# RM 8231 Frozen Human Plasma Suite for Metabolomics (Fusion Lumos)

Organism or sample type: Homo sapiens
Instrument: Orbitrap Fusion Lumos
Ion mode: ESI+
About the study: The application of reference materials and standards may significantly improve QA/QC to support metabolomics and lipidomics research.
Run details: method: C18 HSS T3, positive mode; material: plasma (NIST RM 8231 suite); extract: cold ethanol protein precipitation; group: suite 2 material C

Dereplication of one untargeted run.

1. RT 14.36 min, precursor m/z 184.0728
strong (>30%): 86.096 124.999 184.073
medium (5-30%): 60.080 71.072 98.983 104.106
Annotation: The ion is C5H15NO4P+. Confidence 1.00.
Peak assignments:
- 60.080 C3H10N+ loss of C2H5O4P
- 86.096 C5H12N+ loss of H3PO4
- 98.983 H4O4P+ loss of C5H11N
- 104.106 C5H14NO+ loss of HPO3
- 124.999 C2H6O4P+ loss of C3H9N
- 184.073 precursor

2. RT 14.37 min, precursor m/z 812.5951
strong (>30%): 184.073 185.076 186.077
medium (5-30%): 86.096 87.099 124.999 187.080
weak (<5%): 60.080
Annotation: Not annotated.

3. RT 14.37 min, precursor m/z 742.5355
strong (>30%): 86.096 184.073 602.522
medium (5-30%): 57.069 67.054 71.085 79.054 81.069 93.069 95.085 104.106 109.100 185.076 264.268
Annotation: The ion is C41H77NO8P+. Class: Glycerophospholipids. Confidence 0.99.
Peak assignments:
- 57.069 C4H9+
- 67.054 C5H7+
- 71.085 C5H11+
- 79.054 C6H7+
- 81.069 C6H9+
- 86.096 C5H12N+
- 93.069 C7H9+
- 95.085 C7H11+
- 104.106 C5H14NO+
- 109.100 C8H13+
- 184.073 C5H15NO4P+
- 264.268 C18H34N+
- 602.522 C35H73NO4P+ loss of C6H4O4

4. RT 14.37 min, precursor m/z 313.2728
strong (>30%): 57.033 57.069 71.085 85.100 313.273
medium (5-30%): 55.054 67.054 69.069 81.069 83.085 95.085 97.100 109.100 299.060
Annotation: [M+H-H2O]+ of MG 16:0, C19H38O4. Confidence 0.92.
Peak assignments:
- 55.054 C4H7+
- 57.033 C3H5O+
- 57.069 C4H9+
- 67.054 C5H7+
- 69.069 C5H9+
- 71.085 C5H11+
- 81.069 C6H9+
- 83.085 C6H11+
- 85.100 C6H13+
- 95.085 C7H11+
- 97.100 C7H13+
- 109.100 C8H13+
- 313.273 precursor

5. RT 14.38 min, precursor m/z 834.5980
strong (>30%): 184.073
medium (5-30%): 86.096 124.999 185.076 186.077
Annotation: Lipid: PC 40:6 (C48H84NO8P, [M+H]+).
Peak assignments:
- 86.096 C5H12N+
- 124.999 C2H6O4P+
- 184.073 C5H15NO4P+

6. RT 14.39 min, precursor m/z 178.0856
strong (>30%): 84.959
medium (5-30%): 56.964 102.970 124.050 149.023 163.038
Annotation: No annotation.

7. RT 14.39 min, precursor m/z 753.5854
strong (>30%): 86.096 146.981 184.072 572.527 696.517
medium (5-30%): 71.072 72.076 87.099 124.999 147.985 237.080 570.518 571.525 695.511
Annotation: [M+Na]+ of SM 36:1;O2, C41H83N2O6P. Confidence 0.91.
Peak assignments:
- 86.096 C5H12N+
- 146.981 C2H5NaO4P+
- 570.518 C36H69NNaO2+ loss of C5H14NO4P

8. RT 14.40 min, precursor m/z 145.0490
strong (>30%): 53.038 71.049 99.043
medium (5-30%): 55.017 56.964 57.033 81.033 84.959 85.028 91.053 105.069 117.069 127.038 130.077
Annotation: The ion is C6H9O4+. Confidence 1.00.
Peak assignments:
- 53.038 C4H5+ loss of C2H4O4
- 55.017 C3H3O+ loss of C3H6O3
- 57.033 C3H5O+ loss of C3H4O3
- 71.049 C4H7O+ loss of C2H2O3
- 81.033 C5H5O+ loss of CH2O2 + H2O
- 85.028 C4H5O2+ loss of C2H4O2
- 99.043 C5H7O2+ loss of CH2O2
- 127.038 C6H7O3+ loss of H2O

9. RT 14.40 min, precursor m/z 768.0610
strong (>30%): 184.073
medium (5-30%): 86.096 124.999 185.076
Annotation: No confident match or formula.

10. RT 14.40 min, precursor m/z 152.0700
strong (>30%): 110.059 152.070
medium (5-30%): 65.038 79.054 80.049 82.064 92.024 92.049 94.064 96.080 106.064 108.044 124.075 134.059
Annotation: Unassigned.

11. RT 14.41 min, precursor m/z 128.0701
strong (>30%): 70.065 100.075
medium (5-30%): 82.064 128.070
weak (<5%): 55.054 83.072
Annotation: The ion is C6H10NO2+. Confidence 0.99.
Peak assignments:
- 55.054 C4H7+ loss of C2H3NO2
- 70.065 C4H8N+ loss of C2H2O2
- 82.064 C5H8N+ loss of CH2O2
- 100.075 C5H10NO+ loss of CO
- 128.070 precursor

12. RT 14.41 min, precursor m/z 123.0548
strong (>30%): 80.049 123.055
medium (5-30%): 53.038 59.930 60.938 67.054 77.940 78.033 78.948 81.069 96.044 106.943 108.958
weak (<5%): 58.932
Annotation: [M+H]+ of C6H6N2O: Nicotinamide, NC(=O)c1cccnc1. Class: Pyridines and derivatives. Confidence 0.97.
Ranked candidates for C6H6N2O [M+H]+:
- Nicotinamide, NC(=O)c1cccnc1, p=0.97
- none of these, p=0.03
Peak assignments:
- 53.038 C4H5+ loss of C2H2N2O
- 67.054 C5H7+ loss of CN2O
- 78.033 C5H4N+ loss of CH3NO
- 80.049 C5H6N+ loss of HNCO
- 96.044 C5H6NO+ loss of HCN
- 123.055 precursor

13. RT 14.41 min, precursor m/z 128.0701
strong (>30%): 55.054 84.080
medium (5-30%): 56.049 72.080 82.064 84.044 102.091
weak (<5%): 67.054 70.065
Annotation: The ion is C6H10NO2+. Confidence 0.99.
Peak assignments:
- 55.054 C4H7+ loss of C2H3NO2
- 56.049 C3H6N+ loss of C3H4O2
- 67.054 C5H7+ loss of CH3NO2
- 70.065 C4H8N+ loss of C2H2O2
- 72.080 C4H10N+ loss of C2O2
- 82.064 C5H8N+ loss of CH2O2
- 84.044 C4H6NO+ loss of C2H4O
- 84.080 C5H10N+ loss of CO2

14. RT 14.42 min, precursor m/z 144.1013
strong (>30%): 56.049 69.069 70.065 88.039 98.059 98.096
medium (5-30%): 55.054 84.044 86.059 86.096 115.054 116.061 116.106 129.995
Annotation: The ion is C7H14NO2+. Confidence 0.99.
Peak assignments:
- 55.054 C4H7+ loss of C3H7NO2
- 56.049 C3H6N+ loss of C4H8O2
- 69.069 C5H9+ loss of C2H5NO2
- 70.065 C4H8N+ loss of C3H6O2
- 84.044 C4H6NO+ loss of C3H8O
- 86.059 C4H8NO+ loss of C3H6O
- 86.096 C5H12N+ loss of C2H2O2
- 88.039 C3H6NO2+ loss of C4H8
- 98.059 C5H8NO+ loss of C2H6O
- 98.096 C6H12N+ loss of CH2O2
- 116.106 C6H14NO+ loss of CO

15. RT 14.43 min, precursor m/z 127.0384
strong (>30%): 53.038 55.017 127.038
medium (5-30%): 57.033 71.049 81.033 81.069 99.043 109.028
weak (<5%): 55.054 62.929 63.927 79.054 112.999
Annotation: The ion is C6H7O3+. Confidence 0.99.
Peak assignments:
- 53.038 C4H5+ loss of C2H2O3
- 55.017 C3H3O+ loss of C3H4O2
- 55.054 C4H7+ loss of C2O3
- 57.033 C3H5O+ loss of C3H2O2
- 71.049 C4H7O+ loss of C2O2
- 81.033 C5H5O+ loss of CH2O2
- 99.043 C5H7O2+ loss of CO
- 109.028 C6H5O2+ loss of H2O
- 127.038 precursor

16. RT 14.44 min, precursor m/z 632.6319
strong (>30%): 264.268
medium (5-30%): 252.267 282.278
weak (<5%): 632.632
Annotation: The ion is C42H82NO2+. Class: Sphingolipids. Confidence 1.00.
Peak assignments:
- 252.267 C17H34N+
- 264.268 C18H34N+
- 282.278 C18H36NO+
- 632.632 precursor

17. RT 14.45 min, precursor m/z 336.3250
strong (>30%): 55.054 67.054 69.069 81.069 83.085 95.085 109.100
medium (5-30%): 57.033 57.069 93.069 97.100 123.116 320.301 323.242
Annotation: The ion is C22H42NO+. Confidence 0.99.
Peak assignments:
- 55.054 C4H7+
- 57.033 C3H5O+
- 57.069 C4H9+
- 67.054 C5H7+
- 69.069 C5H9+
- 81.069 C6H9+
- 83.085 C6H11+
- 93.069 C7H9+
- 95.085 C7H11+
- 97.100 C7H13+
- 109.100 C8H13+
- 123.116 C9H15+

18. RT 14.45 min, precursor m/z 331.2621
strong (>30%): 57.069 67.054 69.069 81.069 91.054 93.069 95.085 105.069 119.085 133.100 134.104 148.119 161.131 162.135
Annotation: C22H35O2+; most likely C22H34O2 as [M+H]+. No structure assigned. Confidence 0.91.
Peak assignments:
- 57.069 C4H9+
- 67.054 C5H7+
- 69.069 C5H9+
- 81.069 C6H9+
- 91.054 C7H7+
- 93.069 C7H9+
- 95.085 C7H11+
- 105.069 C8H9+
- 119.085 C9H11+
- 133.100 C10H13+ loss of C12H22O2
- 161.131 C12H17+ loss of C10H18O2

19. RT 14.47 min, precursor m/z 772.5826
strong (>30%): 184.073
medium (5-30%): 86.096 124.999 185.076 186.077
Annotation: The ion is C43H83NO8P+. Class: Glycerophospholipids. Confidence 0.99.
Peak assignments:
- 86.096 C5H12N+
- 124.999 C2H6O4P+
- 184.073 C5H15NO4P+

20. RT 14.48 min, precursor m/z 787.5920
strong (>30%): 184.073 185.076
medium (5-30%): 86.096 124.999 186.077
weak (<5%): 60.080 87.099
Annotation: No annotation.
